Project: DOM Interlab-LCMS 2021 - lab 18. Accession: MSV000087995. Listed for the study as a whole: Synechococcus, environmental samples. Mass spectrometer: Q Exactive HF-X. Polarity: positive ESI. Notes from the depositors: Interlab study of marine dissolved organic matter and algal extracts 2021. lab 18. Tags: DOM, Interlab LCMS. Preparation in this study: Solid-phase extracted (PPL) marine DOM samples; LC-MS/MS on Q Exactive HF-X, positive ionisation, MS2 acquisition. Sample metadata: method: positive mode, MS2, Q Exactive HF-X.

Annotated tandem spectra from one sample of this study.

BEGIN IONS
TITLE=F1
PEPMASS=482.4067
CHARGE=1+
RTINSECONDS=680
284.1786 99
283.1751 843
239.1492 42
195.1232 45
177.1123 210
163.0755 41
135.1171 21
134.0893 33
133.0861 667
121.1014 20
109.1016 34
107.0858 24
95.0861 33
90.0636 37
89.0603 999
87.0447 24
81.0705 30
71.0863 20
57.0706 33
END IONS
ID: C25H56NO7+; most likely C25H52O7 as [M+NH4]+. No structure assigned. Likely class: Organooxygen compounds.
Peak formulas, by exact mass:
  163.0755 C10H11O2+
  195.1232 C8H19O5+
  239.1492 C10H23O6+
  283.1751 C12H27O7+
Candidates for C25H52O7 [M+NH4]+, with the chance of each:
  CCCCCCCCCCCCCOCCOCCOCCOCCOCCOCCO, p=28%
  CCCCCCCCCCCC(C)OCCOCCOCCOCCOCCOCCO (in silico), p=6%
  something else, p=66%

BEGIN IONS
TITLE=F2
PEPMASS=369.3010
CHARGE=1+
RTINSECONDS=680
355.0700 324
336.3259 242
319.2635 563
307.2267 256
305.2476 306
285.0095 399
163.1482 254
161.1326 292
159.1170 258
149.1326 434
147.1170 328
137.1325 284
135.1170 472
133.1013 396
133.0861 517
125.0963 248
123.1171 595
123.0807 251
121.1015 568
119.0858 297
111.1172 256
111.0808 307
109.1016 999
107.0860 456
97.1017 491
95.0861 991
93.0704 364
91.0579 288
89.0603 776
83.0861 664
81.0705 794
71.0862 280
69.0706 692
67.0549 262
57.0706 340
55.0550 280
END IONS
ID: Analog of FA 18:1;O2; mass difference +54.0470, +C4H6. Ion C22H41O4+, neutral C22H40O4. Treat the relationship as a lead only.
Peak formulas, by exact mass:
  55.0550 C4H7+
  57.0706 C4H9+
  67.0549 C5H7+
  69.0706 C5H9+
  71.0862 C5H11+
  81.0705 C6H9+
  83.0861 C6H11+
  93.0704 C7H9+
  95.0861 C7H11+
  97.1017 C7H13+
  107.0860 C8H11+
  109.1016 C8H13+
  111.0808 C7H11O+
  111.1172 C8H15+
  119.0858 C9H11+
  121.1015 C9H13+
  123.0807 C8H11O+
  123.1171 C9H15+
  125.0963 C8H13O+
  133.1013 C10H13+
  135.1170 C10H15+
  137.1325 C10H17+
  147.1170 C11H15+
  149.1326 C11H17+
  159.1170 C12H15+
  161.1326 C12H17+
  163.1482 C12H19+

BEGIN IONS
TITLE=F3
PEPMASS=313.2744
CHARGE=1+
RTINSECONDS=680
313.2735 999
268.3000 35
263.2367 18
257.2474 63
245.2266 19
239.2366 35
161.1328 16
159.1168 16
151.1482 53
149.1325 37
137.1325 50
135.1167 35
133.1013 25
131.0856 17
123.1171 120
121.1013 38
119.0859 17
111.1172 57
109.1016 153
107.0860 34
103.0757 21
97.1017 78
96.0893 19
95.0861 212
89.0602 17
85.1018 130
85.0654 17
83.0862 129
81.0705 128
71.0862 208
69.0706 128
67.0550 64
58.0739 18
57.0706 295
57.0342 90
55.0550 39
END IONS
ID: Composition C19H37O3+; not identified further.
Peak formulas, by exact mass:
  55.0550 C4H7+
  57.0342 C3H5O+
  57.0706 C4H9+
  67.0550 C5H7+
  69.0706 C5H9+
  71.0862 C5H11+
  81.0705 C6H9+
  83.0862 C6H11+
  85.0654 C5H9O+
  85.1018 C6H13+
  95.0861 C7H11+
  97.1017 C7H13+
  103.0757 C5H11O2+
  107.0860 C8H11+
  109.1016 C8H13+
  111.1172 C8H15+
  119.0859 C9H11+
  121.1013 C9H13+
  123.1171 C9H15+
  131.0856 C10H11+
  133.1013 C10H13+
  135.1167 C10H15+
  137.1325 C10H17+
  149.1325 C11H17+
  151.1482 C11H19+
  159.1168 C12H15+
  161.1328 C12H17+
  239.2366 C16H31O+ (C3H6O2 lost)
  245.2266 C18H29+ (CH8O3 lost)
  257.2474 C16H33O2+ (C3H4O lost)
  263.2367 C18H31O+ (CH6O2 lost)
  313.2735 precursor

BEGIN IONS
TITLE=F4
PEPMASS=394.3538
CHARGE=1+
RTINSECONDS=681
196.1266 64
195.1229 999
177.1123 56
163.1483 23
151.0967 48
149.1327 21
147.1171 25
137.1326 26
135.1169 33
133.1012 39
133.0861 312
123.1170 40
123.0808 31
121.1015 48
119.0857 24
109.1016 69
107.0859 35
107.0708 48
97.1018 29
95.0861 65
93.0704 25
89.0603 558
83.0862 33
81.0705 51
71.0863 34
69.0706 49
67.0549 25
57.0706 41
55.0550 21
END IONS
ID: C21H48NO5+; most likely C21H44O5 as [M+NH4]+. No structure assigned.
Peak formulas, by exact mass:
  57.0706 C4H9+
  69.0706 C5H9+
  81.0705 C6H9+
  95.0861 C7H11+
  107.0708 C4H11O3+
  109.1016 C8H13+
  121.1015 C9H13+
  151.0967 C6H15O4+
  195.1229 C8H19O5+
Candidates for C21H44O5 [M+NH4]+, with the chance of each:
  2-[2-[2-(2-tridecoxyethoxy)ethoxy]ethoxy]ethanol, CCCCCCCCCCCCCOCCOCCOCCOCCO, p=13%
  2-[2-[2-(2-tridecan-7-yloxyethoxy)ethoxy]ethoxy]ethanol, CCCCCCC(CCCCCC)OCCOCCOCCOCCO, p=6%
  CCCCCCCCCCCC(C)OCCOCCOCCOCCO (in silico), p=4%
  something else, p=77%

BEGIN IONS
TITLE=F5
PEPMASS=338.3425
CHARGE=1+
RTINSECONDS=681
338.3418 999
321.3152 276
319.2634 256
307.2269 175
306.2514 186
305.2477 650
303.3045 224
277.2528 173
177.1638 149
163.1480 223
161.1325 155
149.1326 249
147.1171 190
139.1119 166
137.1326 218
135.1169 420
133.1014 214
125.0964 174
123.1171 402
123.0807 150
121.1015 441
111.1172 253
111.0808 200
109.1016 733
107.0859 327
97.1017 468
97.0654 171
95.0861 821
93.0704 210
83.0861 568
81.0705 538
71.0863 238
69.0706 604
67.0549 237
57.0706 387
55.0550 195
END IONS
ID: C22H44NO+; most likely C22H40O as [M+NH4]+. No structure assigned.
Peak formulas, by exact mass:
  55.0550 C4H7+
  57.0706 C4H9+
  67.0549 C5H7+
  69.0706 C5H9+
  71.0863 C5H11+
  81.0705 C6H9+
  83.0861 C6H11+
  93.0704 C7H9+
  95.0861 C7H11+
  97.0654 C6H9O+
  97.1017 C7H13+
  107.0859 C8H11+
  109.1016 C8H13+
  111.0808 C7H11O+
  111.1172 C8H15+
  121.1015 C9H13+
  123.0807 C8H11O+
  123.1171 C9H15+
  125.0964 C8H13O+
  133.1014 C10H13+
  135.1169 C10H15+
  137.1326 C10H17+
  139.1119 C9H15O+
  147.1171 C11H15+
  149.1326 C11H17+
  161.1325 C12H17+
  163.1480 C12H19+
  177.1638 C13H21+
  303.3045 C22H39+ (H2O + NH3 lost)
  321.3152 C22H41O+ (NH3 lost)
  338.3418 precursor

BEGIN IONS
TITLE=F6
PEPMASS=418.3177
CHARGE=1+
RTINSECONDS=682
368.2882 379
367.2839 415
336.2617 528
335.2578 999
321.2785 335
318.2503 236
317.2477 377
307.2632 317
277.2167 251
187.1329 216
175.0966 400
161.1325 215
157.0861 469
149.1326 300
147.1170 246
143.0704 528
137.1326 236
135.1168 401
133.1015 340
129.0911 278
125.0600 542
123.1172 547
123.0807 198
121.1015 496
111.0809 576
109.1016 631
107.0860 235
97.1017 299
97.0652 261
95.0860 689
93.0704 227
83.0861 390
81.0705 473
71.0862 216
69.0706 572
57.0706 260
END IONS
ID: C22H44NO6+; most likely C22H40O6 as [M+NH4]+. No structure assigned.
Peak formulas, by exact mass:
  57.0706 C4H9+
  69.0706 C5H9+
  71.0862 C5H11+
  81.0705 C6H9+
  83.0861 C6H11+
  93.0704 C7H9+
  95.0860 C7H11+
  97.0652 C6H9O+
  97.1017 C7H13+
  107.0860 C8H11+
  109.1016 C8H13+
  111.0809 C7H11O+
  121.1015 C9H13+
  123.0807 C8H11O+
  123.1172 C9H15+
  125.0600 C7H9O2+
  129.0911 C7H13O2+
  133.1015 C10H13+
  135.1168 C10H15+
  137.1326 C10H17+
  143.0704 C7H11O3+
  147.1170 C11H15+
  149.1326 C11H17+
  157.0861 C8H13O3+
  161.1325 C12H17+
  175.0966 C8H15O4+
  187.1329 C10H19O3+
  307.2632 C20H35O2+
  317.2477 C21H33O2+
  321.2785 C21H37O2+ (CH7NO4 lost)
  335.2578 C21H35O3+ (CH9NO3 lost)

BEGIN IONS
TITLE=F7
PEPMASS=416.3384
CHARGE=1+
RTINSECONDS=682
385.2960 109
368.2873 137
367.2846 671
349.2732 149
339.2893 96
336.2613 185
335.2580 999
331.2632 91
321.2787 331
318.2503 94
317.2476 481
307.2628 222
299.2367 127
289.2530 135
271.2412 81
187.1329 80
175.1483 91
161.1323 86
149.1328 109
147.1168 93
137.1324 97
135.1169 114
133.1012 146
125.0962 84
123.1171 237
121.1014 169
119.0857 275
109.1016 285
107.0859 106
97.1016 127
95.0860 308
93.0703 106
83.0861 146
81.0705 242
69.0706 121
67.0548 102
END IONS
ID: C23H46NO5+; most likely C23H42O5 as [M+NH4]+. No structure assigned.
Peak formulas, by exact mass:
  67.0548 C5H7+
  69.0706 C5H9+
  81.0705 C6H9+
  83.0861 C6H11+
  93.0703 C7H9+
  95.0860 C7H11+
  97.1016 C7H13+
  107.0859 C8H11+
  109.1016 C8H13+
  119.0857 C9H11+
  121.1014 C9H13+
  123.1171 C9H15+
  125.0962 C8H13O+
  133.1012 C10H13+
  135.1169 C10H15+
  137.1324 C10H17+
  147.1168 C11H15+
  149.1328 C11H17+
  161.1323 C12H17+
  175.1483 C13H19+
  187.1329 C10H19O3+
  289.2530 C20H33O+
  299.2367 C21H31O+
  307.2628 C20H35O2+
  317.2476 C21H33O2+ (C2H13NO3 lost)
  321.2787 C21H37O2+ (C2H9NO3 lost)
  331.2632 C22H35O2+ (CH11NO3 lost)
  335.2580 C21H35O3+ (C2H11NO2 lost)
  339.2893 C21H39O3+ (C2H7NO2 lost)
  349.2732 C22H37O3+ (CH9NO2 lost)
  367.2846 C22H39O4+ (CH7NO lost)
  385.2960 C22H41O5+ (CH5N lost)

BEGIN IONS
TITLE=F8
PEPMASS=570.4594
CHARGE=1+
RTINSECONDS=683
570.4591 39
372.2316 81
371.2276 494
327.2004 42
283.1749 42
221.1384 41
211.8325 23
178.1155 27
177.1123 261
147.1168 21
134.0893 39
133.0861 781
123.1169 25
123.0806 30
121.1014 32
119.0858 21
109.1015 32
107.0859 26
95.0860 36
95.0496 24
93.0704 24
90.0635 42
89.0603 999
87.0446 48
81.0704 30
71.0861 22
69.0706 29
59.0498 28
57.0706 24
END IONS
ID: C29H64NO9+; most likely C29H60O9 as [M+NH4]+. No structure assigned. Likely class: Organooxygen compounds.
Peak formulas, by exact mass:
  87.0446 C4H7O2+
  89.0603 C4H9O2+
  133.0861 C6H13O3+
  177.1123 C8H17O4+
  221.1384 C10H21O5+
  283.1749 C12H27O7+
  371.2276 C16H35O9+
  570.4591 precursor
Candidates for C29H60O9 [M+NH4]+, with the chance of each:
  CCCCCCCCCCCC(C)OCCOCCOCCOCCOCCOCCOCCOCCO, p=26%
  CCCCCCCCCCCCCOCCOCCOCCOCCOCCOCCOCCOCCO, p=14%
  CCCCCCCCCCC(CC)OCCOCCOCCOCCOCCOCCOCCOCCO (in silico), p=4%
  CCCCCCC(CCCCCC)OCCOCCOCCOCCOCCOCCOCCOCCO (in silico), p=3%
  something else, p=53%

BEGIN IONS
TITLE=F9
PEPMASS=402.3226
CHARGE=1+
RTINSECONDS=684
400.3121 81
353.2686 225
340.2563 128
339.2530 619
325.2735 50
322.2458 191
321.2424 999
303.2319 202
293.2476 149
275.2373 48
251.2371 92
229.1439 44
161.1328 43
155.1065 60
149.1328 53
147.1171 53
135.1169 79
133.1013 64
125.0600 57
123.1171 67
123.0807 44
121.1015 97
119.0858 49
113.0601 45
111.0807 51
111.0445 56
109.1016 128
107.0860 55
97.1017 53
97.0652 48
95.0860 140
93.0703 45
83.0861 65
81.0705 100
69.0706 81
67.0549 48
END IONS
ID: C22H44NO5+; most likely C22H40O5 as [M+NH4]+. No structure assigned.
Peak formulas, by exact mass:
  67.0549 C5H7+
  69.0706 C5H9+
  81.0705 C6H9+
  83.0861 C6H11+
  93.0703 C7H9+
  95.0860 C7H11+
  97.0652 C6H9O+
  97.1017 C7H13+
  107.0860 C8H11+
  109.1016 C8H13+
  111.0445 C6H7O2+
  111.0807 C7H11O+
  113.0601 C6H9O2+
  119.0858 C9H11+
  121.1015 C9H13+
  123.0807 C8H11O+
  123.1171 C9H15+
  125.0600 C7H9O2+
  133.1013 C10H13+
  135.1169 C10H15+
  147.1171 C11H15+
  149.1328 C11H17+
  155.1065 C9H15O2+
  161.1328 C12H17+
  229.1439 C12H21O4+
  251.2371 C17H31O+
  275.2373 C19H31O+
  293.2476 C19H33O2+
  303.2319 C20H31O2+ (C2H13NO3 lost)
  321.2424 C20H33O3+ (C2H11NO2 lost)
  325.2735 C20H37O3+ (C2H7NO2 lost)
  339.2530 C20H35O4+ (C2H9NO lost)
  353.2686 C21H37O4+ (CH7NO lost)

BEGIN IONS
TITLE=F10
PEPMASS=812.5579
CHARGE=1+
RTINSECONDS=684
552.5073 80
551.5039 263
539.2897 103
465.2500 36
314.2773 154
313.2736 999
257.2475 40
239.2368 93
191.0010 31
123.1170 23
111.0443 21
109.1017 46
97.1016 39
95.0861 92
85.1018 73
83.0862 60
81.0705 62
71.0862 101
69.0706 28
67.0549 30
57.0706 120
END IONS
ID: [M+NH4]+ of SQDG 16:0_16:0, C41H78O12S (rule-based lipid annotation).
Peak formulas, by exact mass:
  57.0706 C4H9+
  71.0862 C5H11+
  81.0705 C6H9+
  83.0862 C6H11+
  85.1018 C6H13+
  95.0861 C7H11+
  109.1017 C8H13+
  239.2368 C16H31O+
  257.2475 C16H33O2+
  313.2736 C19H37O3+
  539.2897 C25H47O10S+
  551.5039 C35H67O4+

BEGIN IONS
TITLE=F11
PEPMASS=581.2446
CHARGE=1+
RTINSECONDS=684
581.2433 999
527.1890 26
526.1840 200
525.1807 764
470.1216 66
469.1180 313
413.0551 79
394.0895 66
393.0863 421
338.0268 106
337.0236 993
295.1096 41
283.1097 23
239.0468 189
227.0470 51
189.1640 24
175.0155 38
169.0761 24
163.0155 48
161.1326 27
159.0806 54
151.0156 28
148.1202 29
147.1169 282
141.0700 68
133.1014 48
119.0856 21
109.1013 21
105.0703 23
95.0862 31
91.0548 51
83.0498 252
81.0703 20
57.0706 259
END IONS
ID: No confident match or formula.

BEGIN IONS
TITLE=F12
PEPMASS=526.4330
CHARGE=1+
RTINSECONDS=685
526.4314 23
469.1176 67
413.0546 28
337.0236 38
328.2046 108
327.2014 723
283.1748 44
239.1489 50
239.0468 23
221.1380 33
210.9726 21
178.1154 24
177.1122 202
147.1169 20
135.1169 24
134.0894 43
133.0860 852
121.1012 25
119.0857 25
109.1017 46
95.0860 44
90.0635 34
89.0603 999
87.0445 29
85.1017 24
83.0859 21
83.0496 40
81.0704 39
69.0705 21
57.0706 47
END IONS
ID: C27H60NO8+; most likely C27H56O8 as [M+NH4]+. No structure assigned.
Peak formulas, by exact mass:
  57.0706 C4H9+
  83.0496 C5H7O+
  95.0860 C7H11+
  109.1017 C8H13+
  239.1489 C10H23O6+
  283.1748 C12H27O7+
  327.2014 C14H31O8+
  526.4314 precursor
Candidates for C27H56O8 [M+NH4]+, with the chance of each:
  CCCCCCCCCCCCCOCCOCCOCCOCCOCCOCCOCCO, p=19%
  CCCCCCCCCCCC(C)OCCOCCOCCOCCOCCOCCOCCO (in silico), p=10%
  something else, p=71%

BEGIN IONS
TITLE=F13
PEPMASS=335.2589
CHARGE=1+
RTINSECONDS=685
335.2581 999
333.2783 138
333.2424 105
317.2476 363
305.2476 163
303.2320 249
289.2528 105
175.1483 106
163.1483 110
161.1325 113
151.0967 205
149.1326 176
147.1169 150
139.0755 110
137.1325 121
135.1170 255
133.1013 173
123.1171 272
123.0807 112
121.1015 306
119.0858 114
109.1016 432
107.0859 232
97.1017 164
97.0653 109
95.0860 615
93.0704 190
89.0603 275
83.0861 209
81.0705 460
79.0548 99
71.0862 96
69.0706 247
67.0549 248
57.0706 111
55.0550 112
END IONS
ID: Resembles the [M+H]+ spectrum of FA 18:3 methyl ester (m/z 293.2475); the precursor differs by +C2H2O. So [M+H]+ of C21H34O3. Treat the relationship as a lead only. Possibly an in-source product of F7.
Peak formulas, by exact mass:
  55.0550 C4H7+
  57.0706 C4H9+
  67.0549 C5H7+
  69.0706 C5H9+
  71.0862 C5H11+
  79.0548 C6H7+
  81.0705 C6H9+
  83.0861 C6H11+
  93.0704 C7H9+
  95.0860 C7H11+
  97.0653 C6H9O+
  97.1017 C7H13+
  107.0859 C8H11+
  109.1016 C8H13+
  119.0858 C9H11+
  121.1015 C9H13+
  123.0807 C8H11O+
  123.1171 C9H15+
  133.1013 C10H13+
  135.1170 C10H15+
  137.1325 C10H17+
  139.0755 C8H11O2+
  147.1169 C11H15+
  149.1326 C11H17+
  161.1325 C12H17+
  163.1483 C12H19+
  303.2320 C20H31O2+ (CH4O lost)
  335.2581 precursor

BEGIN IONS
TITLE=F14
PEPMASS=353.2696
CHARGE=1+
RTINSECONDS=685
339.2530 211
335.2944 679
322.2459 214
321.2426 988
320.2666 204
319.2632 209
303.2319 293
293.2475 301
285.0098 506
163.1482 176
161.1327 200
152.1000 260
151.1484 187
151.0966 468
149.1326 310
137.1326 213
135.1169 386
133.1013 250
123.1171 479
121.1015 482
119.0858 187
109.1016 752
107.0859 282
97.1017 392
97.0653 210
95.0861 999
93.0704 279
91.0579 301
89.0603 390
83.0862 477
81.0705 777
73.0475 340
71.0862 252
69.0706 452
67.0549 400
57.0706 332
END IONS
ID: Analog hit: FA 18:1;O methyl ester | [M+H-H2O]+ | delta +58.0055 | +C2H2O2. Ion formula C21H37O4+. The link is tentative. Possibly an in-source product of F9.
Peak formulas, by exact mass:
  57.0706 C4H9+
  67.0549 C5H7+
  69.0706 C5H9+
  71.0862 C5H11+
  81.0705 C6H9+
  83.0862 C6H11+
  93.0704 C7H9+
  95.0861 C7H11+
  97.0653 C6H9O+
  97.1017 C7H13+
  107.0859 C8H11+
  109.1016 C8H13+
  119.0858 C9H11+
  121.1015 C9H13+
  123.1171 C9H15+
  133.1013 C10H13+
  135.1169 C10H15+
  137.1326 C10H17+
  149.1326 C11H17+
  151.1484 C11H19+
  161.1327 C12H17+
  163.1482 C12H19+
  303.2319 C20H31O2+ (CH6O2 lost)
  321.2426 C20H33O3+ (CH4O lost)

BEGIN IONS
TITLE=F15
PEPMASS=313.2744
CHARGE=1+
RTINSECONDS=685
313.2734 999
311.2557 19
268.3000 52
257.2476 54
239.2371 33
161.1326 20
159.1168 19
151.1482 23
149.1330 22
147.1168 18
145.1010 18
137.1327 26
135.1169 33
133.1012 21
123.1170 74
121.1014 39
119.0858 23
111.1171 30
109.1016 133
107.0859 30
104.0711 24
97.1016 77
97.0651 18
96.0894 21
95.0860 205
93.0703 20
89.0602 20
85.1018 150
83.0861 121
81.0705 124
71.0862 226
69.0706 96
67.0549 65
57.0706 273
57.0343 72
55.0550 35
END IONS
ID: Composition C19H37O3+; not identified further. Likely class: Glycerolipids.
Peak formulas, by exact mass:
  55.0550 C4H7+
  57.0343 C3H5O+
  57.0706 C4H9+
  67.0549 C5H7+
  69.0706 C5H9+
  71.0862 C5H11+
  81.0705 C6H9+
  83.0861 C6H11+
  85.1018 C6H13+
  93.0703 C7H9+
  95.0860 C7H11+
  97.0651 C6H9O+
  97.1016 C7H13+
  107.0859 C8H11+
  109.1016 C8H13+
  111.1171 C8H15+
  119.0858 C9H11+
  121.1014 C9H13+
  123.1170 C9H15+
  133.1012 C10H13+
  135.1169 C10H15+
  137.1327 C10H17+
  145.1010 C11H13+
  147.1168 C11H15+
  149.1330 C11H17+
  151.1482 C11H19+
  159.1168 C12H15+
  161.1326 C12H17+
  239.2371 C16H31O+ (C3H6O2 lost)
  257.2476 C16H33O2+ (C3H4O lost)
  313.2734 precursor

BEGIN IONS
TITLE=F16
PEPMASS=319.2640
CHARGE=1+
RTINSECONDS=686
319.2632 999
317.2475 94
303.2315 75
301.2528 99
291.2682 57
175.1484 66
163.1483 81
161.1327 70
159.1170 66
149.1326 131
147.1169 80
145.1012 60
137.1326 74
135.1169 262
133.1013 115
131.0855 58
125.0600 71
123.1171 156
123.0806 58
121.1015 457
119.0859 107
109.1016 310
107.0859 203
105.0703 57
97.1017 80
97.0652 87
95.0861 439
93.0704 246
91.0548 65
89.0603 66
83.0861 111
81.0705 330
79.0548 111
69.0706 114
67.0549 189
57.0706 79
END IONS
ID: Composition C21H35O2+; not identified further.
Peak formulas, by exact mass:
  57.0706 C4H9+
  67.0549 C5H7+
  69.0706 C5H9+
  79.0548 C6H7+
  81.0705 C6H9+
  83.0861 C6H11+
  91.0548 C7H7+
  93.0704 C7H9+
  95.0861 C7H11+
  97.0652 C6H9O+
  97.1017 C7H13+
  105.0703 C8H9+
  107.0859 C8H11+
  109.1016 C8H13+
  119.0859 C9H11+
  121.1015 C9H13+
  123.0806 C8H11O+
  123.1171 C9H15+
  125.0600 C7H9O2+
  131.0855 C10H11+
  133.1013 C10H13+
  135.1169 C10H15+
  137.1326 C10H17+
  145.1012 C11H13+
  147.1169 C11H15+
  149.1326 C11H17+
  159.1170 C12H15+
  161.1327 C12H17+
  163.1483 C12H19+
  175.1484 C13H19+
  291.2682 C20H35O+ (CO lost)
  301.2528 C21H33O+ (H2O lost)
  303.2315 C20H31O2+ (CH4 lost)
  319.2632 precursor

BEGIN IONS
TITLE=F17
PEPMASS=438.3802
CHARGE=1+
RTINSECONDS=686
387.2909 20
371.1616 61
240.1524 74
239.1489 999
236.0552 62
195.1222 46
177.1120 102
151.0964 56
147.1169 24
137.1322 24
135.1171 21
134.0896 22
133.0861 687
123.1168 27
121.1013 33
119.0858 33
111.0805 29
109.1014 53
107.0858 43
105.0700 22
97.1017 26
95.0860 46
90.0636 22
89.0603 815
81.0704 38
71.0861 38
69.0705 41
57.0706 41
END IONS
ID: C23H52NO6+; most likely C23H48O6 as [M+NH4]+. No structure assigned.
Peak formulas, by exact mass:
  57.0706 C4H9+
  69.0705 C5H9+
  95.0860 C7H11+
  107.0858 C8H11+
  109.1014 C8H13+
  151.0964 C6H15O4+
  239.1489 C10H23O6+
Candidates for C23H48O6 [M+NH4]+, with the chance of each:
  2-[2-[2-[2-(2-tridecoxyethoxy)ethoxy]ethoxy]ethoxy]ethanol, CCCCCCCCCCCCCOCCOCCOCCOCCOCCO, p=22%
  CCCCCCCCCCCC(C)OCCOCCOCCOCCOCCO (in silico), p=5%
  something else, p=73%

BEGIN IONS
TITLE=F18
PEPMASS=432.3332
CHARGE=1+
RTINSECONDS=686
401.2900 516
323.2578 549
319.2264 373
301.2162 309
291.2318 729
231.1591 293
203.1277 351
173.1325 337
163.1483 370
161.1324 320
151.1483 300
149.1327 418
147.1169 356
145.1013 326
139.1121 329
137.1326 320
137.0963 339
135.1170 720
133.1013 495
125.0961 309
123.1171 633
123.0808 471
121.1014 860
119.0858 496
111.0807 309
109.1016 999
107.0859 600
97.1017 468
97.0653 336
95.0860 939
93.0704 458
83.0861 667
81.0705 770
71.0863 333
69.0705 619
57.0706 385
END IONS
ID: C23H46NO6+; most likely C23H42O6 as [M+NH4]+. No structure assigned.
Peak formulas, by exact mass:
  57.0706 C4H9+
  69.0705 C5H9+
  71.0863 C5H11+
  81.0705 C6H9+
  83.0861 C6H11+
  93.0704 C7H9+
  95.0860 C7H11+
  97.0653 C6H9O+
  97.1017 C7H13+
  107.0859 C8H11+
  109.1016 C8H13+
  111.0807 C7H11O+
  119.0858 C9H11+
  121.1014 C9H13+
  123.0808 C8H11O+
  123.1171 C9H15+
  125.0961 C8H13O+
  133.1013 C10H13+
  135.1170 C10H15+
  137.0963 C9H13O+
  137.1326 C10H17+
  139.1121 C9H15O+
  145.1013 C11H13+
  147.1169 C11H15+
  149.1327 C11H17+
  151.1483 C11H19+
  161.1324 C12H17+
  163.1483 C12H19+
  173.1325 C13H17+
  203.1277 C10H19O4+
  231.1591 C12H23O4+
  301.2162 C20H29O2+
  319.2264 C20H31O3+
  323.2578 C20H35O3+
  401.2900 C22H41O6+ (CH5N lost)
